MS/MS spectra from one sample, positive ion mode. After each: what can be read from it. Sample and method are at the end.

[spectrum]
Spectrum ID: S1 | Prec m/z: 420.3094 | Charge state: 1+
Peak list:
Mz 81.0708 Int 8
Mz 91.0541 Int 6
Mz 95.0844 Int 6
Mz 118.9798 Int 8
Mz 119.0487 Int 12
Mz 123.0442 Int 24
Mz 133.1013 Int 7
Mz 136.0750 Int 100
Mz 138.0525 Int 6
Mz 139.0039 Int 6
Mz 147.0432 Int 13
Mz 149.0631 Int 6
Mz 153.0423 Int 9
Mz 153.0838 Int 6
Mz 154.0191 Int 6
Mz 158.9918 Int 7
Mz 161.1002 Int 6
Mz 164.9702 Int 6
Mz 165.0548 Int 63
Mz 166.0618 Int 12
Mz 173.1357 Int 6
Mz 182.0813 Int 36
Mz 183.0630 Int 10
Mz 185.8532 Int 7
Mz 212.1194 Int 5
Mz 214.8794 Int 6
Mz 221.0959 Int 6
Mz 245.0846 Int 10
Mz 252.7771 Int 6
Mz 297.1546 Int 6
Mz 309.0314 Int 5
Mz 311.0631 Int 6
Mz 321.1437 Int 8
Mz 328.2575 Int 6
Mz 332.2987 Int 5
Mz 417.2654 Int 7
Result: [M+H]+ of C25H41NO4. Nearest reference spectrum Tyr-C16:0, CCCCCCCCCCCCCCCC(=O)NC(Cc1ccc(O)cc1)C(=O)O; the fit is partial, so an isomer is as likely. Chain, branch and double-bond positions are not determined. Observed at 449 s.
Fragment ions: 81.0708 C6H9+; 91.0541 C7H7+; 119.0487 C8H7O+; 123.0442 C7H7O2+; 136.0750 C8H10NO+; 147.0432 C9H7O2+; 165.0548 C9H9O3+; 166.0618 C9H10O3+•; 182.0813 C9H12NO3+

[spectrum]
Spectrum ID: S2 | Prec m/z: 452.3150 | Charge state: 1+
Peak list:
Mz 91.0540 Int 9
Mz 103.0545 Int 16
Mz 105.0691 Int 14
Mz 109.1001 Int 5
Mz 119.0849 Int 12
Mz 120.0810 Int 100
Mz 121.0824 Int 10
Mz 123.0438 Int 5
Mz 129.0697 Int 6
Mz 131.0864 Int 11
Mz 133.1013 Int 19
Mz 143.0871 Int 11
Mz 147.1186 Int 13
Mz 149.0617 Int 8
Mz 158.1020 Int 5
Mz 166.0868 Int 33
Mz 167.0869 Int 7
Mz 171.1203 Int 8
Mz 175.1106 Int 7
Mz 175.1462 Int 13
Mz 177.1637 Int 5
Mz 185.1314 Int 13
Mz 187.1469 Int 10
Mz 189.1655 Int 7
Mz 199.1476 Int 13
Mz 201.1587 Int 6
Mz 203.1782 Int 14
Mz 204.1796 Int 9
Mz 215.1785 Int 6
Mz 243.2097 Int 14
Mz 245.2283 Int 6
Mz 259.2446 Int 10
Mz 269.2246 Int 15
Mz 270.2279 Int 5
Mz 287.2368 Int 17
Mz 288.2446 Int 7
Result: Likely formula C29H41NO3 ([M+H]+, ion C29H42NO3+). Class: Carboxylic acids and derivatives. Observed at 478 s.
Fragment ions: 91.0540 C7H7+; 103.0545 C8H7+; 105.0691 C8H9+; 109.1001 C8H13+; 119.0849 C9H11+; 120.0810 C8H10N+; 123.0438 C7H7O2+; 129.0697 C10H9+; 133.1013 C10H13+; 166.0868 C9H12NO2+; 177.1637 C13H21+; 185.1314 C14H17+; 199.1476 C15H19+; 215.1785 C16H23+; 243.2097 C18H27+; 287.2368 C20H31O+

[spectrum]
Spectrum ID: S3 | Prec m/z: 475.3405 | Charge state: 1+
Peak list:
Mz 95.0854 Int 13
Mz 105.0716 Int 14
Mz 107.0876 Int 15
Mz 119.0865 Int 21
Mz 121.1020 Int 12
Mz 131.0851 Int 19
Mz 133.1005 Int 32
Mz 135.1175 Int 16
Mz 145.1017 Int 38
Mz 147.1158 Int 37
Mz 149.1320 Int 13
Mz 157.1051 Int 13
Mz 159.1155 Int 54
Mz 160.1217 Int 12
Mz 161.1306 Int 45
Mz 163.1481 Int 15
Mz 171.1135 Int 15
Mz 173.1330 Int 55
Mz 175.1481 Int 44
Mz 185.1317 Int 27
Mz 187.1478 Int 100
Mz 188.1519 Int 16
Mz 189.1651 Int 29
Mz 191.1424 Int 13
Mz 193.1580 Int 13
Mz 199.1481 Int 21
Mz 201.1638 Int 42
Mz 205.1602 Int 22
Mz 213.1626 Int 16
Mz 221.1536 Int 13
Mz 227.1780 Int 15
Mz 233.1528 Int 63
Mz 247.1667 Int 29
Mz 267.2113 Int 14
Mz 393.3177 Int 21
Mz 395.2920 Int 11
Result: Likely formula C29H46O5 ([M+H]+, ion C29H47O5+). Observed at 319 s.
Fragment ions: 95.0854 C7H11+; 121.1020 C9H13+; 131.0851 C10H11+; 133.1005 C10H13+; 135.1175 C10H15+; 145.1017 C11H13+; 147.1158 C11H15+; 149.1320 C11H17+; 163.1481 C12H19+; 173.1330 C13H17+; 175.1481 C13H19+; 185.1317 C14H17+; 187.1478 C14H19+; 191.1424 C13H19O+; 193.1580 C13H21O+; 199.1481 C15H19+; 201.1638 C15H21+; 221.1536 C14H21O2+; 233.1528 C15H21O2+; 267.2113 C20H27+

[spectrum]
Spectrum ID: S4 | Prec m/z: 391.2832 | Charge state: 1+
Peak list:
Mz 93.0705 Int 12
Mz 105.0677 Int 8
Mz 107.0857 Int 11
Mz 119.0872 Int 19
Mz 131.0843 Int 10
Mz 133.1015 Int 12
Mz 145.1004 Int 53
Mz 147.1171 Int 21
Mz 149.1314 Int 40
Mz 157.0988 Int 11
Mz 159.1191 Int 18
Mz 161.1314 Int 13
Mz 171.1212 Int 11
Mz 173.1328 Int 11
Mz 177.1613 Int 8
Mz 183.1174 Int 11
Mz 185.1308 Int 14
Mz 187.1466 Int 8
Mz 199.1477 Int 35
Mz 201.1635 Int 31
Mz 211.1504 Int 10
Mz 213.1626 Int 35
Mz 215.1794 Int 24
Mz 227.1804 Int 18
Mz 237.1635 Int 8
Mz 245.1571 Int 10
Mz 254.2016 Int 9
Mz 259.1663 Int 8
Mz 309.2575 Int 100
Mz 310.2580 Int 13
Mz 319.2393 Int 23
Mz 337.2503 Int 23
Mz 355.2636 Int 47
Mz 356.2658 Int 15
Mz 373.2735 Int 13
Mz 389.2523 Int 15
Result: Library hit: 12-Ketolithocholic acid; C24H38O4; [M+H]+; CC(CCC(=O)O)C1CCC2C3CCC4CC(O)CCC4(C)C3CC(=O)C12C. Observed at 340 s.
Fragment ions: 93.0705 C7H9+; 107.0857 C8H11+; 133.1015 C10H13+; 145.1004 C11H13+; 147.1171 C11H15+; 149.1314 C11H17+; 161.1314 C12H17+; 173.1328 C13H17+; 199.1477 C15H19+; 201.1635 C15H21+; 213.1626 C16H21+; 215.1794 C16H23+; 309.2575 C23H33+ (loss of CH6O4); 355.2636 C24H35O2+ (loss of 2 H2O); 373.2735 C24H37O3+ (loss of H2O)

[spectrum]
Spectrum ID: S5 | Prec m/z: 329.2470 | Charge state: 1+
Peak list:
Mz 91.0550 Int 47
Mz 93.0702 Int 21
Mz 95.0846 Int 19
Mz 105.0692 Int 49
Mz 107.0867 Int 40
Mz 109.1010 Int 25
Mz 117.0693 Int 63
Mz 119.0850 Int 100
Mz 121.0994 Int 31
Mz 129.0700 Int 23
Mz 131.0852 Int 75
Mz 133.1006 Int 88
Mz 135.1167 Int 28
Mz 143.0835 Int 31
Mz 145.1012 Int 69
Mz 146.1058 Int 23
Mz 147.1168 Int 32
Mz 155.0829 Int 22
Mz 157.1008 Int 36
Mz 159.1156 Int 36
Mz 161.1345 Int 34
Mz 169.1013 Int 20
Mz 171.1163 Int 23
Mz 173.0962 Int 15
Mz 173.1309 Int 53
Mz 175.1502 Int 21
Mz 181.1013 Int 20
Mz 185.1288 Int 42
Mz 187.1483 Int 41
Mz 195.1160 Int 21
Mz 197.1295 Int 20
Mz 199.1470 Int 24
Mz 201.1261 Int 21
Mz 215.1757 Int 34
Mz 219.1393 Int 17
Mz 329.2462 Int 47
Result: Composition C22H33O2+; not identified further. Observed at 468 s.
Fragment ions: 91.0550 C7H7+; 93.0702 C7H9+; 95.0846 C7H11+; 105.0692 C8H9+; 109.1010 C8H13+; 117.0693 C9H9+; 119.0850 C9H11+; 129.0700 C10H9+; 131.0852 C10H11+; 133.1006 C10H13+; 135.1167 C10H15+; 145.1012 C11H13+; 147.1168 C11H15+; 157.1008 C12H13+; 169.1013 C13H13+; 171.1163 C13H15+; 173.0962 C12H13O+; 187.1483 C14H19+; 199.1470 C15H19+; 329.2462 C22H33O2+ (precursor)

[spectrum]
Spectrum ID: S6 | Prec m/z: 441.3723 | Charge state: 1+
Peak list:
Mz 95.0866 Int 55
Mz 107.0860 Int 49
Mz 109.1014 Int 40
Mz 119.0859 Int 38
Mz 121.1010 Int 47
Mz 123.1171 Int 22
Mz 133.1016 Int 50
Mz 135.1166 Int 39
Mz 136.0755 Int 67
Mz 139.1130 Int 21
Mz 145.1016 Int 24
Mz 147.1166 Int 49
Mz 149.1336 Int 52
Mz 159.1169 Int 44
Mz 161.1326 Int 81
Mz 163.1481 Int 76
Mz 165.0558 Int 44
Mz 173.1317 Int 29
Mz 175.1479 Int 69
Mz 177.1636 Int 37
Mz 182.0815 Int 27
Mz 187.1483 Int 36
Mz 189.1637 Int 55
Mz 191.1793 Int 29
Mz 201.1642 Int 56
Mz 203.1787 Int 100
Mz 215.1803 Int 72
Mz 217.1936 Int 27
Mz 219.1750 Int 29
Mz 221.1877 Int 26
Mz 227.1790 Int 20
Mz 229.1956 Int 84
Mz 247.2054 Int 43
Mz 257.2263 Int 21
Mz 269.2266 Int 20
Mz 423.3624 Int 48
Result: Composition C30H49O2+; not identified further. Observed at 439 s.
Fragment ions: 107.0860 C8H11+; 109.1014 C8H13+; 119.0859 C9H11+; 121.1010 C9H13+; 123.1171 C9H15+; 133.1016 C10H13+; 135.1166 C10H15+; 145.1016 C11H13+; 147.1166 C11H15+; 159.1169 C12H15+; 161.1326 C12H17+; 163.1481 C12H19+; 173.1317 C13H17+; 175.1479 C13H19+; 177.1636 C13H21+; 187.1483 C14H19+; 189.1637 C14H21+; 191.1793 C14H23+; 201.1642 C15H21+; 203.1787 C15H23+; 219.1750 C15H23O+; 227.1790 C17H23+; 229.1956 C17H25+; 247.2054 C17H27O+; 257.2263 C19H29+; 269.2266 C20H29+; 423.3624 C30H47O+ (loss of H2O)

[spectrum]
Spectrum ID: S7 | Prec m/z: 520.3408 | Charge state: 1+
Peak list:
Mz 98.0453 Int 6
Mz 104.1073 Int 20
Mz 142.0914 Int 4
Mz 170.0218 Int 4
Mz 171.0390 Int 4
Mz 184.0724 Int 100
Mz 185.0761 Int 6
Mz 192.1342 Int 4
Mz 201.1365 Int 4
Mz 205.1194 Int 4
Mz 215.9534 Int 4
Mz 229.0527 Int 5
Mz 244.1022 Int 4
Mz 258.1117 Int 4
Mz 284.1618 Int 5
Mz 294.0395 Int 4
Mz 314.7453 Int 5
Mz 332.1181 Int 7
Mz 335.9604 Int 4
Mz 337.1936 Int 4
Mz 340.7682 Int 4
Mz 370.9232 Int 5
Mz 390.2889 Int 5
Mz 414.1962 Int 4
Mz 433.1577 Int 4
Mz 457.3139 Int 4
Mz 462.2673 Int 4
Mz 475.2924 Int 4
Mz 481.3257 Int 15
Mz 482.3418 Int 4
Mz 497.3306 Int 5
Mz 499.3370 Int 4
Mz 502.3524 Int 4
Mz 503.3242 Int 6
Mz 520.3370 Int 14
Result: [M+H]+ of LPC 18:2, C26H50NO7P (rule-based lipid annotation). Observed at 380 s.
Fragment ions: 104.1073 C5H14NO+; 184.0724 C5H15NO4P+; 284.1618 C11H27NO5P+; 520.3370 C26H51NO7P+ (precursor)

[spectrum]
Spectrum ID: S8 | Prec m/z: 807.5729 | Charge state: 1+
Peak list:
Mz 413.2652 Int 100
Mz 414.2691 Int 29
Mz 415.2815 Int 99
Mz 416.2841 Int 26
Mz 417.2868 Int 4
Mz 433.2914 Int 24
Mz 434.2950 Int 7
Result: Composition C48H80NaO8+; not identified further. Observed at 359 s.
Fragment ions: 413.2652 C24H38NaO4+; 415.2815 C24H40NaO4+; 433.2914 C24H42NaO5+

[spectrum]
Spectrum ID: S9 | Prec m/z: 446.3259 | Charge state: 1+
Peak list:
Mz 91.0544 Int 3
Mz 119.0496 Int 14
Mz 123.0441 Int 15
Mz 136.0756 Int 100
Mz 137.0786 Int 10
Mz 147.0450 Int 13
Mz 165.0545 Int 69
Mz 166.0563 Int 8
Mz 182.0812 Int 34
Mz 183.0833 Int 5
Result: Composition C27H44NO4+; not identified further. Observed at 457 s.
Fragment ions: 119.0496 C8H7O+; 123.0441 C7H7O2+; 136.0756 C8H10NO+; 165.0545 C9H9O3+; 182.0812 C9H12NO3+

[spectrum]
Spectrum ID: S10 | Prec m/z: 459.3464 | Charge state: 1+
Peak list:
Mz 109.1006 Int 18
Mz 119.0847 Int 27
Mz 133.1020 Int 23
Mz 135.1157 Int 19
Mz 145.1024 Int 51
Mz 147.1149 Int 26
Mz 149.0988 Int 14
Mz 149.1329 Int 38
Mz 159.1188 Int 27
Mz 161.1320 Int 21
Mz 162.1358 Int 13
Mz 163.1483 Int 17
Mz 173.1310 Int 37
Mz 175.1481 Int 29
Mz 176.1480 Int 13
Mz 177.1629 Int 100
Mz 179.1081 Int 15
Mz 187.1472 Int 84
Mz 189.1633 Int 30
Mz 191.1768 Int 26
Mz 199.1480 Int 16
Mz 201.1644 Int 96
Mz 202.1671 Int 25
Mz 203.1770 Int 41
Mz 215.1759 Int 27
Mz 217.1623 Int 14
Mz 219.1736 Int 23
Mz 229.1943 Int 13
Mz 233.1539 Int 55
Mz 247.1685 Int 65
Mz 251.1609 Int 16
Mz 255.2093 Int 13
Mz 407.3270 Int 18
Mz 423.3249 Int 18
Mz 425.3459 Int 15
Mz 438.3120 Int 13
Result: Likely formula C29H46O4 ([M+H]+, ion C29H47O4+). Observed at 400 s.
Fragment ions: 109.1006 C8H13+; 119.0847 C9H11+; 133.1020 C10H13+; 149.1329 C11H17+; 161.1320 C12H17+; 163.1483 C12H19+; 175.1481 C13H19+; 177.1629 C13H21+; 187.1472 C14H19+; 189.1633 C14H21+; 199.1480 C15H19+; 201.1644 C15H21+; 219.1736 C15H23O+; 229.1943 C17H25+; 233.1539 C15H21O2+; 247.1685 C16H23O2+; 423.3249 C29H43O2+ (loss of 2 H2O)

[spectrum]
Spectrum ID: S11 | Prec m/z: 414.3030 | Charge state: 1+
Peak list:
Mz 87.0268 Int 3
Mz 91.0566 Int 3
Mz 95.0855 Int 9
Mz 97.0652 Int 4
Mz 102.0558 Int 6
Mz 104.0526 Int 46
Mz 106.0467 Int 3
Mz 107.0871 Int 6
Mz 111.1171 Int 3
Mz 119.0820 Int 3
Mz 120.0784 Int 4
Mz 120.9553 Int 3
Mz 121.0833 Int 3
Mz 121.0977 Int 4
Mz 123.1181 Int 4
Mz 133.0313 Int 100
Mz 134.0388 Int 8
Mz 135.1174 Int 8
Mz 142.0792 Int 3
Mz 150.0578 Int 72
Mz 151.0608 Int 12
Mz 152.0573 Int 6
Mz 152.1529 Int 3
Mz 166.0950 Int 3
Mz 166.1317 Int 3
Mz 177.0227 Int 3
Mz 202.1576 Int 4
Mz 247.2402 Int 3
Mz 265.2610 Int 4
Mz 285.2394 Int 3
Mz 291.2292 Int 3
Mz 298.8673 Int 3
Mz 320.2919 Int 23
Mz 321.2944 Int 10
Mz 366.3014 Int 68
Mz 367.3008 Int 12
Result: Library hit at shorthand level: FA 18:1 amide of methionine | C23H43NO3S | [M+H]+. Observed at 482 s.
Fragment ions: 87.0268 C4H7S+; 95.0855 C7H11+; 102.0558 C4H8NO2+; 104.0526 C4H10NS+; 111.1171 C8H15+; 133.0313 C5H9O2S+; 135.1174 C10H15+; 150.0578 C5H12NO2S+

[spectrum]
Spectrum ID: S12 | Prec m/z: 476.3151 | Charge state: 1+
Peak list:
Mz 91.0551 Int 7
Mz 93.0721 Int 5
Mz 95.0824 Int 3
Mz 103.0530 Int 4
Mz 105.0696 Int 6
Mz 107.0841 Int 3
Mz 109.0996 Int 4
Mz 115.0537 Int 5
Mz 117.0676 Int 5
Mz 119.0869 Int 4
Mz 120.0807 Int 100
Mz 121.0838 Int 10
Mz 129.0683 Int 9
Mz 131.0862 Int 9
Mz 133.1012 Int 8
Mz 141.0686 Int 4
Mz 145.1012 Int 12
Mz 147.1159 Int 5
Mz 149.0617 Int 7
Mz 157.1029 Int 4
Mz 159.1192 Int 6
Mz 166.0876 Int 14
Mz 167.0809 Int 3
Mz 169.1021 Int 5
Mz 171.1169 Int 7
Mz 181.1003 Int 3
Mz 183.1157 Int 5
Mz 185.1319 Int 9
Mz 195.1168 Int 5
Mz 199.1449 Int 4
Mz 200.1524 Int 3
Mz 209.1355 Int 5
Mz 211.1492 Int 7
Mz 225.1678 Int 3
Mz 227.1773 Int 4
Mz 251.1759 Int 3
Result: Lipid FA 22:6 amide of phenylalanine (C31H41NO3, [M+H]+), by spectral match. Observed at 471 s.
Fragment ions: 91.0551 C7H7+; 105.0696 C8H9+; 120.0807 C8H10N+; 131.0862 C10H11+; 133.1012 C10H13+; 145.1012 C11H13+; 147.1159 C11H15+; 171.1169 C13H15+; 181.1003 C14H13+; 183.1157 C14H15+; 185.1319 C14H17+; 195.1168 C15H15+

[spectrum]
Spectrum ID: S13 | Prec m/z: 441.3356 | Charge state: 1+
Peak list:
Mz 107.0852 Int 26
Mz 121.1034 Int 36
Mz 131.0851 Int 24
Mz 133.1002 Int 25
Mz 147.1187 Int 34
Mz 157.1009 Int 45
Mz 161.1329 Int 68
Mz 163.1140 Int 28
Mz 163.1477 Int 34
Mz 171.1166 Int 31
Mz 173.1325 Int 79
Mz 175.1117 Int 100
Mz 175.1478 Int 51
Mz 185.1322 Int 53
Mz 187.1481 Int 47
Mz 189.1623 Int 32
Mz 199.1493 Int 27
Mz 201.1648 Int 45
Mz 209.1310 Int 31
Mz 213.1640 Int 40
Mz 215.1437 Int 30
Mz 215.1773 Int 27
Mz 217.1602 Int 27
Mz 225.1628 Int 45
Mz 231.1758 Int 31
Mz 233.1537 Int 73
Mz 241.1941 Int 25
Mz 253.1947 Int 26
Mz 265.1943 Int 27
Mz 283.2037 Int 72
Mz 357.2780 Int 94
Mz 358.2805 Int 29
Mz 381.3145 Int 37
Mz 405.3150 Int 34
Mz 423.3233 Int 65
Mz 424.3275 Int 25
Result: Composition C29H45O3+; not identified further. Observed at 361 s.
Fragment ions: 107.0852 C8H11+; 131.0851 C10H11+; 133.1002 C10H13+; 157.1009 C12H13+; 161.1329 C12H17+; 163.1477 C12H19+; 171.1166 C13H15+; 173.1325 C13H17+; 175.1117 C12H15O+; 175.1478 C13H19+; 185.1322 C14H17+; 187.1481 C14H19+; 213.1640 C16H21+; 215.1437 C15H19O+; 225.1628 C17H21+; 233.1537 C15H21O2+; 241.1941 C18H25+; 253.1947 C19H25+; 265.1943 C20H25+; 357.2780 C24H37O2+ (loss of C5H8O); 381.3145 C27H41O+ (loss of C2H4O2); 405.3150 C29H41O+ (loss of 2 H2O)

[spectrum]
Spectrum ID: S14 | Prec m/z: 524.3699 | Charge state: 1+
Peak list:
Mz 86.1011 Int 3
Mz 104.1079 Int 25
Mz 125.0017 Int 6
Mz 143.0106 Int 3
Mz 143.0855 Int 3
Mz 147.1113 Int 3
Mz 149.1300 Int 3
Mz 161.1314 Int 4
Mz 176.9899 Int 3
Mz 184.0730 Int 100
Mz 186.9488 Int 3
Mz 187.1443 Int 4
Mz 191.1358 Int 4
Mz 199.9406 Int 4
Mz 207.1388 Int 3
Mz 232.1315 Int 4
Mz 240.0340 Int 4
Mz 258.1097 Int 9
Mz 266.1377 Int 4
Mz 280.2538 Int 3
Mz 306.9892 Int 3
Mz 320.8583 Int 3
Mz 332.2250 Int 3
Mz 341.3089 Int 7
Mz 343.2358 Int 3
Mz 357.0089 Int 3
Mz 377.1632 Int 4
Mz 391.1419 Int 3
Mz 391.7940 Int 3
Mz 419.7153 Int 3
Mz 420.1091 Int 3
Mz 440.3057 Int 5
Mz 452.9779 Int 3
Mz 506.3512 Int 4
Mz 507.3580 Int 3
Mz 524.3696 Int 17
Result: Fragments are those of a lysophosphatidylcholine. Mass fits LPC 18:0, C26H54NO7P, as [M+H]+. Observed at 432 s.
Fragment ions: 184.0730 C5H15NO4P+; 258.1097 C8H21NO6P+; 524.3696 C26H55NO7P+ (precursor)

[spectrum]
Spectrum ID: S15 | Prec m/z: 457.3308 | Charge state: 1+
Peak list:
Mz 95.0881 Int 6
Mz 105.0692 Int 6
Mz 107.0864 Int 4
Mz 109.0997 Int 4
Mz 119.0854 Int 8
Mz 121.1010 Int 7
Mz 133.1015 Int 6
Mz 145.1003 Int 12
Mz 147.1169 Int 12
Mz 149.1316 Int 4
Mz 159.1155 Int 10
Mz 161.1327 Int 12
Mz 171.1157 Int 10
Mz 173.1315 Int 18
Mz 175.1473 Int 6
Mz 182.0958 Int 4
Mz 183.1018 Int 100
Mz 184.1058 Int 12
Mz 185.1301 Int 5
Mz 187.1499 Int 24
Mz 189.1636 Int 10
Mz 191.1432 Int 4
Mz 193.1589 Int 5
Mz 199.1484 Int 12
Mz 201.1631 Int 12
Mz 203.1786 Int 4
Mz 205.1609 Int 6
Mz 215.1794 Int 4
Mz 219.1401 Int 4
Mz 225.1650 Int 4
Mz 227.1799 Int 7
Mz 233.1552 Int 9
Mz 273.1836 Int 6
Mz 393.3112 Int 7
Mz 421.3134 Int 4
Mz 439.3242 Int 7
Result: Composition C29H45O4+; not identified further. Observed at 319 s.
Fragment ions: 105.0692 C8H9+; 119.0854 C9H11+; 121.1010 C9H13+; 133.1015 C10H13+; 145.1003 C11H13+; 147.1169 C11H15+; 161.1327 C12H17+; 171.1157 C13H15+; 173.1315 C13H17+; 175.1473 C13H19+; 183.1018 C10H15O3+; 189.1636 C14H21+; 191.1432 C13H19O+; 193.1589 C13H21O+; 199.1484 C15H19+; 201.1631 C15H21+; 215.1794 C16H23+; 227.1799 C17H23+; 273.1836 C18H25O2+
Possible structures for C29H44O4 [M+H]+ (probability): 30-Norhederagenin, C=C1CCC2(C(=O)O)CCC3(C)C(=CCC4C5(C)CCC(O)C(C)(CO)C5CCC43C)C2C1 (0.18); other (0.82)

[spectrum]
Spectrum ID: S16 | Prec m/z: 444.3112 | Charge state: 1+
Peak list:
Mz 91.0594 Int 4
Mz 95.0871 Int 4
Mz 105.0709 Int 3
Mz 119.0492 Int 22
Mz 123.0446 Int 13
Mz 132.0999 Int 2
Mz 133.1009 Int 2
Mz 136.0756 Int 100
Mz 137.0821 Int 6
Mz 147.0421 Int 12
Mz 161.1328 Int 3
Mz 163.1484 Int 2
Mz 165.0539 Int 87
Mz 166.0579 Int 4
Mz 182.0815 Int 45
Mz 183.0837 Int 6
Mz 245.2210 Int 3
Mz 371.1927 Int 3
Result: [M+H]+ of FA 18:2 amide of tyrosine, C27H41NO4; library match, given at the level the spectrum supports. Observed at 434 s.
Fragment ions: 119.0492 C8H7O+; 123.0446 C7H7O2+; 133.1009 C10H13+; 136.0756 C8H10NO+; 165.0539 C9H9O3+; 182.0815 C9H12NO3+

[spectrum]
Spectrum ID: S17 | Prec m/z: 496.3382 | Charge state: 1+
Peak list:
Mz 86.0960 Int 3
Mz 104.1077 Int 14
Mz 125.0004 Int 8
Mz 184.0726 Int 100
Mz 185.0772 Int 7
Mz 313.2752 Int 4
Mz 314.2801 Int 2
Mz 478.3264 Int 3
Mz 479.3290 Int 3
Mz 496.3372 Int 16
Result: Level 3: LPC 16:0 | C24H50NO7P | [M+H]+. Observed at 392 s.
Fragment ions: 104.1077 C5H14NO+; 125.0004 C2H6O4P+; 184.0726 C5H15NO4P+; 496.3372 C24H51NO7P+ (precursor)

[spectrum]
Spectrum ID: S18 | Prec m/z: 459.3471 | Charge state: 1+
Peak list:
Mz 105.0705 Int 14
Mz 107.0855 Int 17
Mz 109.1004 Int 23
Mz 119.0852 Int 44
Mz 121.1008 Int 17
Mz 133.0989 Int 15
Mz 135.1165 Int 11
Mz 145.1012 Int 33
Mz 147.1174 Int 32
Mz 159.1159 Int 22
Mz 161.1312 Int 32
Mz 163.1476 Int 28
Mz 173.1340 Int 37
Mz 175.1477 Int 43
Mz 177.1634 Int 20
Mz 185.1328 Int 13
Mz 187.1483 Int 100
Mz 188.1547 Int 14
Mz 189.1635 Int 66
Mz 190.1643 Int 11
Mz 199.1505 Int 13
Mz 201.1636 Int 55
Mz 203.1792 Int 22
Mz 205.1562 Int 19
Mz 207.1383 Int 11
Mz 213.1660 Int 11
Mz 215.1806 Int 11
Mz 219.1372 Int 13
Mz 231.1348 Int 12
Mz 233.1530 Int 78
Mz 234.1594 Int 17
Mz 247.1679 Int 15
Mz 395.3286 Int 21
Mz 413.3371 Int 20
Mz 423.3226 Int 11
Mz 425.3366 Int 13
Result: Likely formula C29H46O4 ([M+H]+, ion C29H47O4+). Observed at 367 s.
Fragment ions: 105.0705 C8H9+; 107.0855 C8H11+; 109.1004 C8H13+; 119.0852 C9H11+; 121.1008 C9H13+; 135.1165 C10H15+; 145.1012 C11H13+; 147.1174 C11H15+; 159.1159 C12H15+; 163.1476 C12H19+; 175.1477 C13H19+; 177.1634 C13H21+; 185.1328 C14H17+; 187.1483 C14H19+; 189.1635 C14H21+; 201.1636 C15H21+; 203.1792 C15H23+; 207.1383 C13H19O2+; 219.1372 C14H19O2+; 233.1530 C15H21O2+

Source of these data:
Organism or sample type: Mus musculus
MS platform: impact
Study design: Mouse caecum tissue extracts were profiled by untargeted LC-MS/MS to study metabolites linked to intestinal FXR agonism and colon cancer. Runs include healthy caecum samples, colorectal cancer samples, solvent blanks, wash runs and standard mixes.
This injection: material: caecum tissue; method: C18 RP-UHPLC, Bruker Maxis Impact, positive ESI; extract: methanol-water (1:1); health: healthy
Project: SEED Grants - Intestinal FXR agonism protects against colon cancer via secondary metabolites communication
